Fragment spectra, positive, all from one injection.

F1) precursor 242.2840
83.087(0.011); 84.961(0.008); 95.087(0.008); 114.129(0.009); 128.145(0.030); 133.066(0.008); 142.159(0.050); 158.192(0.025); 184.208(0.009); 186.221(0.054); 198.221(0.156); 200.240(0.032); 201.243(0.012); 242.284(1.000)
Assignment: Ion formula C16H36N+; adduct and structure open. Eluted at 4.4 min.
Peaks: 83.087 C6H11+; 114.129 C7H16N+; 128.145 C8H18N+; 142.159 C9H20N+; 158.192 C10H24N+ (C6H12 lost); 184.208 C12H26N+ (C4H10 lost); 186.221 C12H28N+ (C4H8 lost); 198.221 C13H28N+ (C3H8 lost); 200.240 C13H30N+ (C3H6 lost); 242.284 C16H36N+ (precursor)

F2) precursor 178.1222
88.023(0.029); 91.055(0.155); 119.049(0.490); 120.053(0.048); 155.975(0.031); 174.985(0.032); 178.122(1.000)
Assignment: Ion formula C11H16NO+; adduct and structure open. Eluted at 4.4 min.
Peaks: 91.055 C7H7+ (C4H9NO lost); 119.049 C8H7O+ (C3H9N lost); 178.122 C11H16NO+ (precursor)

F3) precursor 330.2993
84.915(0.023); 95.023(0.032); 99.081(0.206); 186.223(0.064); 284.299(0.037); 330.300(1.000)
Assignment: Ion formula C19H40NO3+; adduct and structure open. Eluted at 4.4 min.
Peaks: 99.081 C6H11O+; 186.223 C12H28N+; 284.299 C18H38NO+ (CH2O2 lost); 330.300 C19H40NO3+ (precursor)

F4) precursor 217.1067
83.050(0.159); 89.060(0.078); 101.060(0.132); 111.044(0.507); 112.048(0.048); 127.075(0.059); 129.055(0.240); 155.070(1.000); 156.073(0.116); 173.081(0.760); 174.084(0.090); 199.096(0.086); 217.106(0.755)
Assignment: Ion formula C10H17O5+; adduct and structure open. Eluted at 4.5 min.
Peaks: 83.050 C5H7O+; 89.060 C4H9O2+; 101.060 C5H9O2+; 111.044 C6H7O2+; 127.075 C7H11O2+ (C3H6O3 lost); 129.055 C6H9O3+ (C4H8O2 lost); 155.070 C8H11O3+ (C2H6O2 lost); 173.081 C8H13O4+ (C2H4O lost); 199.096 C10H15O4+ (H2O lost); 217.106 C10H17O5+ (precursor)

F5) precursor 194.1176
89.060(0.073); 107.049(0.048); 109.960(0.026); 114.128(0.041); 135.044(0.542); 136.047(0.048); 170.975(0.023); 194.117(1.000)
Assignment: Ion formula C11H16NO2+; adduct and structure open. Eluted at 4.5 min.
Peaks: 107.049 C7H7O+ (C4H9NO lost); 135.044 C8H7O2+ (C3H9N lost); 194.117 C11H16NO2+ (precursor)

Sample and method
Organism: Homo sapiens
Mass spectrometer: Q Exactive
Preparation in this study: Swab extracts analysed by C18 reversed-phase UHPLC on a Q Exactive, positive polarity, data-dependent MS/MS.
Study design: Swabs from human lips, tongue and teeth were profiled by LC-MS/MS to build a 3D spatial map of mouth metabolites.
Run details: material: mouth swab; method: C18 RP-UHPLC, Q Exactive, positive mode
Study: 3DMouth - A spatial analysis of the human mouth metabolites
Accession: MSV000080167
